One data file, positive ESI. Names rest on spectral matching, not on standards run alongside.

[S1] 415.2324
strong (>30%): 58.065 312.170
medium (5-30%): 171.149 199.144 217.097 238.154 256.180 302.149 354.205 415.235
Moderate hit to Tentoxin, CC(C)CC1NC(=O)C(C)N(C)C(=O)CNC(=O)C(=Cc2ccccc2)N(C)C1=O; C22H30N4O4 as [M+H]+. The formula is firmer than the structure. Compound class: Organic acids and derivatives / Carboxylic acids and derivatives. RT 4.3 min.

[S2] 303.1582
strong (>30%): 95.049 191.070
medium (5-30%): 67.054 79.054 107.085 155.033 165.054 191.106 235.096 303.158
The ion is C18H23O4+. RT 4.3 min.

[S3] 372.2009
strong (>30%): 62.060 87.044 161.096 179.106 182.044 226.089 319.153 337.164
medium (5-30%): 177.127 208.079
The ion is C18H30NO7+. RT 4.4 min.

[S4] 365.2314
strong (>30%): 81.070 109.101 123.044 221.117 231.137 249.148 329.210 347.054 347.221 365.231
The ion is C21H33O5+. Class: Prenol lipids. RT 4.4 min.

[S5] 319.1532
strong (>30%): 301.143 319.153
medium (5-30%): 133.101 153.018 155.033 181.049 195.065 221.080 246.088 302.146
The ion is C18H23O5+. RT 4.4 min.

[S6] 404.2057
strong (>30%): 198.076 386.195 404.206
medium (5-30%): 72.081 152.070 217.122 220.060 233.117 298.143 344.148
Likely formula C22H29NO6 ([M+H]+, ion C22H30NO6+). RT 4.4 min.

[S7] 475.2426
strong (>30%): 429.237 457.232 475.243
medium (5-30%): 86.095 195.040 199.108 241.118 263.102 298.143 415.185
Likely formula C25H34N2O7 ([M+H]+, ion C25H35N2O7+). RT 4.4 min.

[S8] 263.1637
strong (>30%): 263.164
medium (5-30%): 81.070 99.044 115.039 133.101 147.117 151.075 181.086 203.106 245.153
Likely formula C16H22O3 ([M+H]+, ion C16H23O3+). RT 4.4 min.

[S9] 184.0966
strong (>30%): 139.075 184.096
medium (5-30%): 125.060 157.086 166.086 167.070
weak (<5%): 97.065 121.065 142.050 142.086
Likely formula C9H13NO3 ([M+H]+, ion C9H14NO3+). RT 4.4 min.
Ranked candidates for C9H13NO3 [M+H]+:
  3-Aipta, CC(=O)C1=C(O)C(C(C)C)NC1=O 0.15
  none of these 0.85

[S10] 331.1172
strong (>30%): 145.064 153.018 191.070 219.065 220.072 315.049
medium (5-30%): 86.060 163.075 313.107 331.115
Likely formula C18H18O6 ([M+H]+, ion C18H19O6+). RT 4.4 min.

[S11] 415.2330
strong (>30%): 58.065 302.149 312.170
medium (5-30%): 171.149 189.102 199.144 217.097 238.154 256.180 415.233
[M+H]+, C22H30N4O4, CC(C)CC1NC(=O)C(C)N(C)C(=O)CNC(=O)C(=Cc2ccccc2)N(C)C1=O, Tentoxin [level 2] A positional isomer or stereoisomer could give the same spectrum. Compound class: Carboxylic acids and derivatives. RT 4.5 min.

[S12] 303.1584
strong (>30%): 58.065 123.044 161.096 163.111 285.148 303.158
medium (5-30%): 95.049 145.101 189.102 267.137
The ion is C18H23O4+. RT 4.5 min.

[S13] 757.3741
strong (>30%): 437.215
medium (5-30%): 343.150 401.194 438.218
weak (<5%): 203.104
Unassigned. RT 4.5 min.

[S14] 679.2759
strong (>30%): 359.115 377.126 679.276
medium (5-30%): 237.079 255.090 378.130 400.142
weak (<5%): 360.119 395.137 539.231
Not annotated. RT 4.5 min.

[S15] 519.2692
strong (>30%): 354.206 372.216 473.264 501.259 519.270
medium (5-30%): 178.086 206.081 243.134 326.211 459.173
Best ion formula, uncertain: C27H39N2O8+. RT 4.5 min.

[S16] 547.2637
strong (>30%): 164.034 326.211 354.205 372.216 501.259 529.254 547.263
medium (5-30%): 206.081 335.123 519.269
The ion is C28H39N2O9+. RT 4.6 min.

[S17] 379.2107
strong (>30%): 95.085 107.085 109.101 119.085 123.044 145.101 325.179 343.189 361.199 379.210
Likely formula C21H30O6 ([M+H]+, ion C21H31O6+). RT 4.6 min.

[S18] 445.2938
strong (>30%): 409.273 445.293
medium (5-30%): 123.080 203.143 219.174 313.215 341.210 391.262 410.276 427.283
The ion is C27H41O5+. RT 4.6 min.

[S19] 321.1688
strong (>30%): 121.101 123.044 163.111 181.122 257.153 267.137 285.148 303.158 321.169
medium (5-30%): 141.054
The ion is C18H25O5+. RT 4.6 min.

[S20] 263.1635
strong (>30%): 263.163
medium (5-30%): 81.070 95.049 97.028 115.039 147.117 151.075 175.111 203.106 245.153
The ion is C16H23O3+. RT 4.6 min.
Ranked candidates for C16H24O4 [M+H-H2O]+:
  CC1CCCC=CC2CC(O)CC2C(O)C=CC(=O)O1 0.28
  none of these 0.72

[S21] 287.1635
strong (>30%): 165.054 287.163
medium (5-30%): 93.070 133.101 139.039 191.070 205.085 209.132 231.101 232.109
The ion is C18H23O3+. RT 4.6 min.

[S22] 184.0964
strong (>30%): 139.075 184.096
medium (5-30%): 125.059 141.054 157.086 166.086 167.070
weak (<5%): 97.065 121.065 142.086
Likely formula C9H13NO3 ([M+H]+, ion C9H14NO3+). RT 4.6 min.
Ranked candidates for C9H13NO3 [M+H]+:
  3-Aipta, CC(=O)C1=C(O)C(C(C)C)NC1=O 0.15
  none of these 0.85

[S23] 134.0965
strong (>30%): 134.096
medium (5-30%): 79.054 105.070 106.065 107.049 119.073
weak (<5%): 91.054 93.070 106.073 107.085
The ion is C9H12N+. May be an in-source fragment. RT 4.6 min.

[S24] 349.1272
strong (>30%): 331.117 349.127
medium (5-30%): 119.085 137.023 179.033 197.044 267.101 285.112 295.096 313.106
The ion is C18H21O7+. RT 4.6 min.

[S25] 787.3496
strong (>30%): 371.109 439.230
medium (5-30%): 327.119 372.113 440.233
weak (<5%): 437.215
Unassigned. RT 4.7 min.

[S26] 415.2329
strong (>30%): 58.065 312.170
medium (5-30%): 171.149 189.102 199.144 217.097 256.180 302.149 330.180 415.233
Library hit: Tentoxin; C22H30N4O4; [M+H]+; CC(C)CC1NC(=O)C(C)N(C)C(=O)CNC(=O)C(=Cc2ccccc2)N(C)C1=O. No standard was run, so an isomer is possible. Class: Carboxylic acids and derivatives. RT 4.7 min.

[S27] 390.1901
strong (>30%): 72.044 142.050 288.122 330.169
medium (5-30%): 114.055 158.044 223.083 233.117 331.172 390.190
Likely formula C21H27NO6 ([M+H]+, ion C21H28NO6+). RT 4.7 min.

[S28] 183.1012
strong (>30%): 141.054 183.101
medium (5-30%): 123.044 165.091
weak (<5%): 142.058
Likely formula C10H14O3 ([M+H]+, ion C10H15O3+). RT 4.7 min.
Ranked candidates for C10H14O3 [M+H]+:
  CC1CCC2=C(CC(O)CC2=O)O1 (in silico) 0.06
  CC1CCC2=C(O1)C(O)CCC2=O (in silico) 0.06
  CC(C)C1CC2=C(OCCO2)C1=O 0.03
  Phomopone A, CC1CCC2=C(CCC(O)C2=O)O1 0.03
  CC1CC(O)C2=C(CCCC2=O)O1 (in silico) 0.03
  none of these 0.79

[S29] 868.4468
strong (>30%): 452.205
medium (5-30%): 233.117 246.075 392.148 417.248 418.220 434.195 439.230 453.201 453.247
No confident match or formula. RT 4.7 min.

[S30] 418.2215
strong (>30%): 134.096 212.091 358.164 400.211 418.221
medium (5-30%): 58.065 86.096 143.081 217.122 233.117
The ion is C23H32NO6+. RT 4.7 min.

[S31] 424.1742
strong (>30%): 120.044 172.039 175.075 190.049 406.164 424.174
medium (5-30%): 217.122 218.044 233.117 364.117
Likely formula C24H25NO6 ([M+H]+, ion C24H26NO6+). RT 4.7 min.

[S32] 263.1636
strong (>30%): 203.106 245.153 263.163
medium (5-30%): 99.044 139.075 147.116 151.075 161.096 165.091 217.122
The ion is C16H23O3+. RT 4.8 min.

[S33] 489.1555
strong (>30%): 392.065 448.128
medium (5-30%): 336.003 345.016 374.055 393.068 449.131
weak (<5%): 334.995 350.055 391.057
No annotation. RT 4.8 min.

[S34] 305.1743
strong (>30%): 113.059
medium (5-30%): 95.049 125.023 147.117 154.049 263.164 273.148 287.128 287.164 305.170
The ion is C18H25O4+. RT 4.8 min.

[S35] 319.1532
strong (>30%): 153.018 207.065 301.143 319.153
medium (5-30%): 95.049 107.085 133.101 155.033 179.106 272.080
The ion is C18H23O5+. May be an in-source fragment. RT 4.9 min.

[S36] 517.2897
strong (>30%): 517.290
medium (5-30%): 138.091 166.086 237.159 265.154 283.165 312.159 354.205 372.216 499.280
Likely formula C28H40N2O7 ([M+H]+, ion C28H41N2O7+). RT 4.9 min.

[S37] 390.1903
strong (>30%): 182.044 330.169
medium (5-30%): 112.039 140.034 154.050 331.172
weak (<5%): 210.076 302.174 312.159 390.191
Likely formula C21H27NO6 ([M+H]+, ion C21H28NO6+). RT 4.9 min.

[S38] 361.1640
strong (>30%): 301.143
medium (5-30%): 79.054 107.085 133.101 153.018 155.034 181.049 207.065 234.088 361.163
The ion is C20H25O6+. RT 4.9 min.

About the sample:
Sample origin: Alternaria
Mass spectrometer: Q Exactive
Time: 3 weeks
Material: fungal culture extract
Extract: ethyl acetate
Method: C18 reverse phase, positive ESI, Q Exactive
Data set: Chemical and Genetic Fungal Diversity
Accession: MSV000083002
